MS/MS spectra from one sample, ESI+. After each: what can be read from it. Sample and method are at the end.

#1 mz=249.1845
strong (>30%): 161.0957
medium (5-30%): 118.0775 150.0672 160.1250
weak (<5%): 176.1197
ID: The ion is C16H25O2+. (p = 0.98). It comes off at 3.7 min.
Peak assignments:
  118.0775 C9H10+•
  150.0672 C9H10O2+•
  161.0957 C11H13O+ (C5H12O lost)

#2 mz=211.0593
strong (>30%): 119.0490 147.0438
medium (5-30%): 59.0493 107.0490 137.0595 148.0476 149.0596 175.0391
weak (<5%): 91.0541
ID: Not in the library, but it fragments like 4-Hydroxyphenyllactic acid (CC(O)(C(=O)O)c1ccc(O)cc1) offset by +27.9949 = +CO. Formula C10H10O5, [M+H]+. The link is tentative. It comes off at 3.7 min.
Peak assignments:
  91.0541 C7H7+
  107.0490 C7H7O+
  119.0490 C8H7O+ (C2H4O4 lost)
  137.0595 C8H9O2+ (C2H2O3 lost)
  147.0438 C9H7O2+ (CH2O2 + H2O lost)
  175.0391 C10H7O3+ (2 H2O lost)

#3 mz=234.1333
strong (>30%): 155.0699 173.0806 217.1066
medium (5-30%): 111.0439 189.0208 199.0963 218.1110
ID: The ion is C10H20NO5+. (p = 1.00). It comes off at 3.7 min.
Peak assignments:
  111.0439 C6H7O2+
  155.0699 C8H11O3+ (C2H9NO2 lost)
  173.0806 C8H13O4+ (C2H7NO lost)
  199.0963 C10H15O4+ (H2O + NH3 lost)
  217.1066 C10H17O5+ (NH3 lost)

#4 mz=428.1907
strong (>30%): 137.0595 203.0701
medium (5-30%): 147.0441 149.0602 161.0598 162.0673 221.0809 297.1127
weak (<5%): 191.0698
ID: Ion C20H30NO9+, likely [M+NH4]+ of C20H26O9; structure open. (p = 0.99). It comes off at 3.7 min.
Structure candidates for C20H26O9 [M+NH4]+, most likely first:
  COc1cc(C(O)C(CO)Oc2ccc(C(O)C(O)CO)cc2OC)ccc1O 0.49
  not listed 0.51
Peak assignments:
  137.0595 C8H9O2+
  147.0441 C9H7O2+
  149.0602 C9H9O2+
  161.0598 C10H9O2+
  191.0698 C11H11O3+
  203.0701 C12H11O3+
  221.0809 C12H13O4+
  297.1127 C18H17O4+

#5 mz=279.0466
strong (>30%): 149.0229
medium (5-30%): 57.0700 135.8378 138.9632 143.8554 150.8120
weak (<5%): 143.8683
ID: Unassigned. It comes off at 3.8 min.

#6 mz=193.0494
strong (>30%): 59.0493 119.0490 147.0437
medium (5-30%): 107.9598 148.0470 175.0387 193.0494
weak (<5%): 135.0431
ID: Ion C10H9O4+, likely [M+H]+ of C10H8O4; structure open. (p = 0.83). It comes off at 3.9 min.
Peak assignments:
  119.0490 C8H7O+ (C2H2O3 lost)
  135.0431 C8H7O2+ (C2H2O2 lost)
  147.0437 C9H7O2+ (CH2O2 lost)
  175.0387 C10H7O3+ (H2O lost)
  193.0494 precursor

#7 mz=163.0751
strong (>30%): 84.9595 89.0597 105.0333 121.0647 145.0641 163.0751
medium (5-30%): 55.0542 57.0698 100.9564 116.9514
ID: The ion is C10H11O2+. Possibly formed in the source. (p = 1.00). It comes off at 3.9 min.
Peak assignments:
  55.0542 C4H7+
  105.0333 C7H5O+ (C3H6O lost)
  121.0647 C8H9O+ (C2H2O lost)
  145.0641 C10H9O+ (H2O lost)
  163.0751 precursor

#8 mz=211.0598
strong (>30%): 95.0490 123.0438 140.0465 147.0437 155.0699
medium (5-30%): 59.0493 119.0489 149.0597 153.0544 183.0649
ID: The ion is C10H11O5+. (p = 1.00). It comes off at 3.9 min.
Peak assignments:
  59.0493 C3H7O+
  95.0490 C6H7O+
  119.0489 C8H7O+ (C2H4O4 lost)
  123.0438 C7H7O2+ (C3H4O3 lost)
  140.0465 C7H8O3+•
  147.0437 C9H7O2+ (CH2O2 + H2O lost)
  149.0597 C9H9O2+ (CH2O3 lost)
  153.0544 C8H9O3+ (C2H2O2 lost)
  155.0699 C8H11O3+ (C2O2 lost)
  183.0649 C9H11O4+ (CO lost)

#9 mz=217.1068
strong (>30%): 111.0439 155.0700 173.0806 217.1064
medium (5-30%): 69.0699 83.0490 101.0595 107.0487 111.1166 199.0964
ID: The ion is C10H17O5+. (p = 0.99). It comes off at 3.9 min.
Peak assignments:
  69.0699 C5H9+
  83.0490 C5H7O+
  101.0595 C5H9O2+
  107.0487 C7H7O+
  111.0439 C6H7O2+
  111.1166 C8H15+
  155.0700 C8H11O3+ (C2H6O2 lost)
  173.0806 C8H13O4+ (C2H4O lost)
  199.0964 C10H15O4+ (H2O lost)
  217.1064 precursor

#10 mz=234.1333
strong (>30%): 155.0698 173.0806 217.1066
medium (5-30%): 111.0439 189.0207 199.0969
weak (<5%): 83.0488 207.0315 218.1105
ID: The ion is C10H20NO5+. (p = 1.00). It comes off at 3.9 min.
Peak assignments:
  83.0488 C5H7O+
  111.0439 C6H7O2+
  155.0698 C8H11O3+ (C2H9NO2 lost)
  173.0806 C8H13O4+ (C2H7NO lost)
  199.0969 C10H15O4+ (H2O + NH3 lost)
  217.1066 C10H17O5+ (NH3 lost)

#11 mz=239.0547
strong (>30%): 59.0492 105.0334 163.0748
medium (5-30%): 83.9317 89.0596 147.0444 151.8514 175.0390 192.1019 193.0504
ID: Ion C11H11O6+, likely [M+H]+ of C11H10O6; structure open. (p = 0.97). It comes off at 3.9 min.
Structure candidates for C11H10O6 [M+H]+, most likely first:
  2-benzoyl-2-hydroxybutanedioic acid, O=C(O)CC(O)(C(=O)O)C(=O)c1ccccc1 0.19
  2-hydroxy-4-oxo-2-phenylpentanedioic acid, O=C(O)C(=O)CC(O)(C(=O)O)c1ccccc1 0.03
  not listed 0.78
Peak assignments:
  59.0492 C3H7O+
  105.0334 C7H5O+
  147.0444 C9H7O2+ (C2H4O4 lost)
  175.0390 C10H7O3+ (CH2O2 + H2O lost)

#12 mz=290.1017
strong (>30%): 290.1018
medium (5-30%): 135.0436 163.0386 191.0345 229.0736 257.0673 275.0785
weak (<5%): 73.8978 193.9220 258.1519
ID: Ion C15H16NO5+, likely [M+H]+ of C15H15NO5; structure open. (p = 0.83). It comes off at 4.0 min.
Structure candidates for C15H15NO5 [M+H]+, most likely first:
  Acronycidine, COc1cc(OC)c2c(OC)c3ccoc3nc2c1OC 0.13
  4,6,7,8-tetramethoxyfuro[2,3-b]quinoline, COc1cc2c(OC)c3ccoc3nc2c(OC)c1OC 0.03
  not listed 0.84
Peak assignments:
  135.0436 C8H7O2+
  163.0386 C9H7O3+
  191.0345 C10H7O4+ (C5H9NO lost)
  229.0736 C13H11NO3+•
  257.0673 C14H11NO4+•
  275.0785 C14H13NO5+•
  290.1018 precursor

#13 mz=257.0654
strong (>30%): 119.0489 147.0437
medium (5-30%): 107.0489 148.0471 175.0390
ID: The ion is C11H13O7+. Likely class: Phenylpropanoic acids. (p = 1.00). It comes off at 4.0 min.
Peak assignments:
  107.0489 C7H7O+
  119.0489 C8H7O+
  147.0437 C9H7O2+
  175.0390 C10H7O3+ (CH6O4 lost)

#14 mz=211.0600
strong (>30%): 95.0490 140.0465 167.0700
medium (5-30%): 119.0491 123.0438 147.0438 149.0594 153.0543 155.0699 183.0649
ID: Ion C10H11O5+, likely [M+H]+ of C10H10O5; structure open. (p = 0.92). It comes off at 4.1 min.
Structure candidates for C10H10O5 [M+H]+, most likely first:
  2-(4-hydroxy-3,5-dimethoxyphenyl)-2-oxoacetaldehyde, COc1cc(C(=O)C=O)cc(OC)c1O 0.10
  COc1cc(C=O)cc(OC)c1OC=O (in silico) 0.09
  COc1cc(C=O)c(C=O)c(OC)c1O (in silico) 0.03
  not listed 0.78
Peak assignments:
  95.0490 C6H7O+
  119.0491 C8H7O+ (C2H4O4 lost)
  123.0438 C7H7O2+ (C3H4O3 lost)
  140.0465 C7H8O3+•
  147.0438 C9H7O2+ (CH2O2 + H2O lost)
  149.0594 C9H9O2+ (CH2O3 lost)
  153.0543 C8H9O3+ (C2H2O2 lost)
  155.0699 C8H11O3+ (C2O2 lost)
  167.0700 C9H11O3+ (CO2 lost)
  183.0649 C9H11O4+ (CO lost)

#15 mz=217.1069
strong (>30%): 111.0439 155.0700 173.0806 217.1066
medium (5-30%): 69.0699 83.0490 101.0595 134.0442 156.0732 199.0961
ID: The ion is C10H17O5+. (p = 0.99). It comes off at 4.1 min.
Peak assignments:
  69.0699 C5H9+
  83.0490 C5H7O+
  101.0595 C5H9O2+
  111.0439 C6H7O2+
  155.0700 C8H11O3+ (C2H6O2 lost)
  173.0806 C8H13O4+ (C2H4O lost)
  199.0961 C10H15O4+ (H2O lost)
  217.1066 precursor

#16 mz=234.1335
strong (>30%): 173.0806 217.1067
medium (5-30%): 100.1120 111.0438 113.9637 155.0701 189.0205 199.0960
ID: The ion is C10H20NO5+. (p = 1.00). It comes off at 4.1 min.
Peak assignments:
  111.0438 C6H7O2+
  155.0701 C8H11O3+ (C2H9NO2 lost)
  173.0806 C8H13O4+ (C2H7NO lost)
  199.0960 C10H15O4+ (H2O + NH3 lost)
  217.1067 C10H17O5+ (NH3 lost)

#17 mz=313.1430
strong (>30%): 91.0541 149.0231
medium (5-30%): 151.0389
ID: [M+H]+ of C19H20O4: Benzyl butyl phthalate, CCCCOC(=O)c1ccccc1C(=O)OCc1ccccc1, or an isomer much like it. Likely class: Benzene and substituted derivatives. (p = 0.97). It comes off at 4.1 min.
Structure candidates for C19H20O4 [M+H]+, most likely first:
  Benzyl butyl phthalate, CCCCOC(=O)c1ccccc1C(=O)OCc1ccccc1 0.48
  not listed 0.52
Peak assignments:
  91.0541 C7H7+
  149.0231 C8H5O3+
  151.0389 C8H7O3+

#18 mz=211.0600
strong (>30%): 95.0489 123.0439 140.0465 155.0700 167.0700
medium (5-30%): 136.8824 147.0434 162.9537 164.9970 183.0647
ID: The ion is C10H11O5+. (p = 1.00). It comes off at 4.2 min.
Peak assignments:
  95.0489 C6H7O+
  123.0439 C7H7O2+ (C3H4O3 lost)
  140.0465 C7H8O3+•
  147.0434 C9H7O2+ (CH2O2 + H2O lost)
  155.0700 C8H11O3+ (C2O2 lost)
  167.0700 C9H11O3+ (CO2 lost)
  183.0647 C9H11O4+ (CO lost)

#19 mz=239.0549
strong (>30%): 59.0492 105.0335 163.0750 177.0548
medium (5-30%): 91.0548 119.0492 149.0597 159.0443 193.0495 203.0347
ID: Ion C11H11O6+, likely [M+H]+ of C11H10O6; structure open. (p = 0.94). It comes off at 4.3 min.
Structure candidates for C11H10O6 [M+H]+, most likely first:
  2-benzoyl-2-hydroxybutanedioic acid, O=C(O)CC(O)(C(=O)O)C(=O)c1ccccc1 0.15
  not listed 0.85
Peak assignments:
  59.0492 C3H7O+
  91.0548 C7H7+
  105.0335 C7H5O+
  119.0492 C8H7O+
  149.0597 C9H9O2+ (C2H2O4 lost)
  159.0443 C10H7O2+ (CH4O4 lost)
  177.0548 C10H9O3+ (CH2O3 lost)
  193.0495 C10H9O4+ (CH2O2 lost)

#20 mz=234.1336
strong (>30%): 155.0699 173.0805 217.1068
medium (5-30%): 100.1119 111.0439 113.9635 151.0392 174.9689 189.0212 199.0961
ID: The ion is C10H20NO5+. (p = 1.00). It comes off at 4.3 min.
Peak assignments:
  111.0439 C6H7O2+
  155.0699 C8H11O3+ (C2H9NO2 lost)
  173.0805 C8H13O4+ (C2H7NO lost)
  199.0961 C10H15O4+ (H2O + NH3 lost)
  217.1068 C10H17O5+ (NH3 lost)

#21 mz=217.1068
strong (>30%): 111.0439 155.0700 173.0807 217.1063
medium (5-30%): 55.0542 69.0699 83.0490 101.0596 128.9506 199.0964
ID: The ion is C10H17O5+. (p = 0.99). It comes off at 4.4 min.
Peak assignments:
  55.0542 C4H7+
  69.0699 C5H9+
  83.0490 C5H7O+
  101.0596 C5H9O2+
  111.0439 C6H7O2+
  155.0700 C8H11O3+ (C2H6O2 lost)
  173.0807 C8H13O4+ (C2H4O lost)
  199.0964 C10H15O4+ (H2O lost)
  217.1063 precursor

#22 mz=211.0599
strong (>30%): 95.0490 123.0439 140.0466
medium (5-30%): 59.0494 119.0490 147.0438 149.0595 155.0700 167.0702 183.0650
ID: The ion is C10H11O5+. (p = 1.00). It comes off at 4.4 min.
Peak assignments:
  59.0494 C3H7O+
  95.0490 C6H7O+
  119.0490 C8H7O+ (C2H4O4 lost)
  123.0439 C7H7O2+ (C3H4O3 lost)
  140.0466 C7H8O3+•
  147.0438 C9H7O2+ (CH2O2 + H2O lost)
  149.0595 C9H9O2+ (CH2O3 lost)
  155.0700 C8H11O3+ (C2O2 lost)
  167.0702 C9H11O3+ (CO2 lost)
  183.0650 C9H11O4+ (CO lost)

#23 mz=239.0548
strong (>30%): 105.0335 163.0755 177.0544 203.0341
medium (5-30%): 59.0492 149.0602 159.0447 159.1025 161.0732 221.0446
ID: Ion C11H11O6+, likely [M+H]+ of C11H10O6; structure open. (p = 0.94). It comes off at 4.5 min.
Structure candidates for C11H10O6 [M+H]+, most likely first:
  2-benzoyl-2-hydroxybutanedioic acid, O=C(O)CC(O)(C(=O)O)C(=O)c1ccccc1 0.14
  not listed 0.86
Peak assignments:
  59.0492 C3H7O+
  105.0335 C7H5O+
  149.0602 C9H9O2+ (C2H2O4 lost)
  159.0447 C10H7O2+ (CH4O4 lost)
  177.0544 C10H9O3+ (CH2O3 lost)
  203.0341 C11H7O4+ (2 H2O lost)
  221.0446 C11H9O5+ (H2O lost)

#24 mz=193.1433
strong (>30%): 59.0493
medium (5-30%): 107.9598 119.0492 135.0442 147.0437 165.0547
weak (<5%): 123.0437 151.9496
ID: Ion C9H21O4+, likely [M+H]+ of C9H20O4; structure open. Likely class: Organooxygen compounds. (p = 0.91). It comes off at 4.5 min.
Structure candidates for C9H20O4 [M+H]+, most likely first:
  2-[2-(2-hydroxypropoxy)propoxy]propan-1-ol, CC(O)COC(C)COC(C)CO 0.26
  3-[3-(3-hydroxypropoxy)propoxy]propan-1-ol, OCCCOCCCOCCCO 0.03
  not listed 0.71
Peak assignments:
  59.0493 C3H7O+

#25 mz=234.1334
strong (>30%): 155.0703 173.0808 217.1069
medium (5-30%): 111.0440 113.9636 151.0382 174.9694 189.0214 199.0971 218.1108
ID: The ion is C10H20NO5+. (p = 1.00). It comes off at 4.5 min.
Peak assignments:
  111.0440 C6H7O2+
  155.0703 C8H11O3+ (C2H9NO2 lost)
  173.0808 C8H13O4+ (C2H7NO lost)
  199.0971 C10H15O4+ (H2O + NH3 lost)
  217.1069 C10H17O5+ (NH3 lost)

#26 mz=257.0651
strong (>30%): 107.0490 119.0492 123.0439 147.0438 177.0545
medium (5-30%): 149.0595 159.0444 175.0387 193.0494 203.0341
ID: Ion C11H13O7+, likely [M+H]+ of C11H12O7; structure open. (p = 0.94). It comes off at 4.5 min.
Structure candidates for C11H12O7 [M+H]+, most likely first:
  2-[(3,4-dihydroxyphenyl)methyl]-2-hydroxybutanedioic acid, O=C(O)CC(O)(Cc1ccc(O)c(O)c1)C(=O)O 0.23
  Piscidic Acid, O=C(O)C(O)C(O)(Cc1ccc(O)cc1)C(=O)O 0.08
  not listed 0.69
Peak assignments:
  107.0490 C7H7O+
  119.0492 C8H7O+
  123.0439 C7H7O2+
  147.0438 C9H7O2+
  149.0595 C9H9O2+
  159.0444 C10H7O2+ (CH6O5 lost)
  175.0387 C10H7O3+ (CH6O4 lost)
  177.0545 C10H9O3+ (CH4O4 lost)
  193.0494 C10H9O4+ (CH2O2 + H2O lost)
  203.0341 C11H7O4+ (3 H2O lost)

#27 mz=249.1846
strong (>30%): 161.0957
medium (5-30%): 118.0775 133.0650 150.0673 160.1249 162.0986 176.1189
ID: The ion is C16H25O2+. (p = 0.98). It comes off at 4.6 min.
Peak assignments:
  118.0775 C9H10+•
  133.0650 C9H9O+
  150.0673 C9H10O2+•
  161.0957 C11H13O+ (C5H12O lost)

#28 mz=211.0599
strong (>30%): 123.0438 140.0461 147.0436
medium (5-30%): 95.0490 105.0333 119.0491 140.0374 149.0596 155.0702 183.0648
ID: Ion C10H11O5+, likely [M+H]+ of C10H10O5; structure open. (p = 0.93). It comes off at 4.6 min.
Structure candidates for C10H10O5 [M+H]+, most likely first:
  2-(4-hydroxy-3,5-dimethoxyphenyl)-2-oxoacetaldehyde, COc1cc(C(=O)C=O)cc(OC)c1O 0.10
  COc1cc(C=O)cc(OC)c1OC=O (in silico) 0.09
  COc1cc(C=O)c(C=O)c(OC)c1O (in silico) 0.03
  not listed 0.78
Peak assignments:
  95.0490 C6H7O+
  105.0333 C7H5O+
  119.0491 C8H7O+ (C2H4O4 lost)
  123.0438 C7H7O2+ (C3H4O3 lost)
  140.0461 C7H8O3+•
  147.0436 C9H7O2+ (CH2O2 + H2O lost)
  149.0596 C9H9O2+ (CH2O3 lost)
  155.0702 C8H11O3+ (C2O2 lost)
  183.0648 C9H11O4+ (CO lost)

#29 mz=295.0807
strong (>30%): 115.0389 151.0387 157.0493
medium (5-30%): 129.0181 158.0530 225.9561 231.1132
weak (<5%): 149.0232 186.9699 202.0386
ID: Ion formula probably C14H15O7+. (p = 0.89). It comes off at 4.6 min.
Peak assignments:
  115.0389 C5H7O3+
  129.0181 C5H5O4+
  149.0232 C8H5O3+
  151.0387 C8H7O3+
  157.0493 C7H9O4+

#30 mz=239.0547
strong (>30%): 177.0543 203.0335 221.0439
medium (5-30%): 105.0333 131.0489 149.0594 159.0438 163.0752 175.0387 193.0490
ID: Ion C11H11O6+, likely [M+H]+ of C11H10O6; structure open. (p = 0.71). It comes off at 4.6 min.
Peak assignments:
  105.0333 C7H5O+
  131.0489 C9H7O+
  149.0594 C9H9O2+ (C2H2O4 lost)
  159.0438 C10H7O2+ (CH4O4 lost)
  175.0387 C10H7O3+ (CH2O2 + H2O lost)
  177.0543 C10H9O3+ (CH2O3 lost)
  193.0490 C10H9O4+ (CH2O2 lost)
  203.0335 C11H7O4+ (2 H2O lost)
  221.0439 C11H9O5+ (H2O lost)

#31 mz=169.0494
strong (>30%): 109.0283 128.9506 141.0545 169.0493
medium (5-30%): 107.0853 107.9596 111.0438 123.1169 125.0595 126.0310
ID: Ion C8H9O4+, likely [M+H]+ of C8H8O4; structure open. (p = 0.98). It comes off at 4.6 min.
Structure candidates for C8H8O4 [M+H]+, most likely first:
  2,6-Dimethoxyquinone, COC1=CC(=O)C=C(OC)C1=O 0.16
  2,5-Dimethoxy-1,4-benzoquinone, COC1=CC(=O)C(OC)=CC1=O 0.10
  4,5-dimethoxycyclohexa-3,5-diene-1,2-dione, COC1=CC(=O)C(=O)C=C1OC 0.04
  3,5-dimethoxycyclohexa-3,5-diene-1,2-dione, COC1=CC(=O)C(=O)C(OC)=C1 0.04
  not listed 0.66
Peak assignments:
  109.0283 C6H5O2+ (C2H4O2 lost)
  111.0438 C6H7O2+ (C2H2O2 lost)
  125.0595 C7H9O2+ (CO2 lost)
  126.0310 C6H6O3+•
  141.0545 C7H9O3+ (CO lost)
  169.0493 precursor

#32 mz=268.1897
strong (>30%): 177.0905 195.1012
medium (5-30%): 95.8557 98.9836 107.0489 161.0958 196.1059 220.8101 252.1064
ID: The ion is C15H26NO3+. (p = 0.99). It comes off at 4.7 min.
Peak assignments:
  107.0489 C7H7O+
  195.1012 C11H15O3+ (C4H11N lost)

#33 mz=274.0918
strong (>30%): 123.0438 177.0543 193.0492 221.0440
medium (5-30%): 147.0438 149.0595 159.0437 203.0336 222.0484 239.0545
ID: Ion C11H16NO7+, likely [M+NH4]+ of C11H12O7; structure open. (p = 0.99). It comes off at 4.7 min.
Structure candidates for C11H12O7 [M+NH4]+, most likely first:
  2-[(3,4-dihydroxyphenyl)methyl]-2-hydroxybutanedioic acid, O=C(O)CC(O)(Cc1ccc(O)c(O)c1)C(=O)O 0.23
  not listed 0.77
Peak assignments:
  123.0438 C7H7O2+
  147.0438 C9H7O2+
  149.0595 C9H9O2+
  159.0437 C10H7O2+
  177.0543 C10H9O3+ (CH7NO4 lost)
  193.0492 C10H9O4+ (CH7NO3 lost)
  203.0336 C11H7O4+ (H9NO3 lost)
  221.0440 C11H9O5+ (2 H2O + NH3 lost)
  239.0545 C11H11O6+ (H2O + NH3 lost)

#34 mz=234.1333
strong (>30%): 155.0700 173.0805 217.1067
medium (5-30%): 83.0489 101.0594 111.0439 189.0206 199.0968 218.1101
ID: The ion is C10H20NO5+. (p = 1.00). It comes off at 4.7 min.
Peak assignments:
  83.0489 C5H7O+
  101.0594 C5H9O2+
  111.0439 C6H7O2+
  155.0700 C8H11O3+ (C2H9NO2 lost)
  173.0805 C8H13O4+ (C2H7NO lost)
  199.0968 C10H15O4+ (H2O + NH3 lost)
  217.1067 C10H17O5+ (NH3 lost)

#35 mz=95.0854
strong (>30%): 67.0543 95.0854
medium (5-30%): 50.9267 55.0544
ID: The ion is C7H11+. (p = 0.99). It comes off at 4.7 min.
Peak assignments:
  55.0544 C4H7+ (C3H4 lost)
  67.0543 C5H7+ (C2H4 lost)
  95.0854 precursor

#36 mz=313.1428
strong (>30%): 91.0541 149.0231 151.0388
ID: [M+H]+ of C19H20O4: Benzyl butyl phthalate, CCCCOC(=O)c1ccccc1C(=O)OCc1ccccc1, or an isomer much like it. Likely class: Benzene and substituted derivatives. (p = 0.96). It comes off at 4.8 min.
Structure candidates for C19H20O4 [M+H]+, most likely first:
  Benzyl butyl phthalate, CCCCOC(=O)c1ccccc1C(=O)OCc1ccccc1 0.47
  not listed 0.53
Peak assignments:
  91.0541 C7H7+
  149.0231 C8H5O3+
  151.0388 C8H7O3+

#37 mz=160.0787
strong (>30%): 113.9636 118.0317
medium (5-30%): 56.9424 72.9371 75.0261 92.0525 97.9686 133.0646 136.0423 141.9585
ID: No confident match or formula. It comes off at 4.8 min.

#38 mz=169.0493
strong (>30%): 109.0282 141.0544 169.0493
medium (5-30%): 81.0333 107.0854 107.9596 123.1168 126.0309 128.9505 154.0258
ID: Ion C8H9O4+, likely [M+H]+ of C8H8O4; structure open. (p = 0.99). It comes off at 4.8 min.
Structure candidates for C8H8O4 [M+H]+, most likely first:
  2,6-Dimethoxyquinone, COC1=CC(=O)C=C(OC)C1=O 0.16
  2,5-Dimethoxy-1,4-benzoquinone, COC1=CC(=O)C(OC)=CC1=O 0.10
  4,5-dimethoxycyclohexa-3,5-diene-1,2-dione, COC1=CC(=O)C(=O)C=C1OC 0.04
  3,5-dimethoxycyclohexa-3,5-diene-1,2-dione, COC1=CC(=O)C(=O)C(OC)=C1 0.04
  not listed 0.66
Peak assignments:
  81.0333 C5H5O+ (C3H4O3 lost)
  109.0282 C6H5O2+ (C2H4O2 lost)
  126.0309 C6H6O3+•
  141.0544 C7H9O3+ (CO lost)
  169.0493 precursor

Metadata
Organisms in the study include: Aspergillaceae sp., Meruliaceae sp.
Instrument: Q Exactive Plus
Preparation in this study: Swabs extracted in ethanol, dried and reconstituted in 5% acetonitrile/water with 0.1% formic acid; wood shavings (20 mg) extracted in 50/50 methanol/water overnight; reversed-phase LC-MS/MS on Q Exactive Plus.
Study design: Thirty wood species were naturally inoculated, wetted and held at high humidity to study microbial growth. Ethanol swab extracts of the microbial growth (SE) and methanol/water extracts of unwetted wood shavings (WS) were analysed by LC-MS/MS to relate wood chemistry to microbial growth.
Material: unwetted wood shavings
Extract: 50/50 methanol/water
Study: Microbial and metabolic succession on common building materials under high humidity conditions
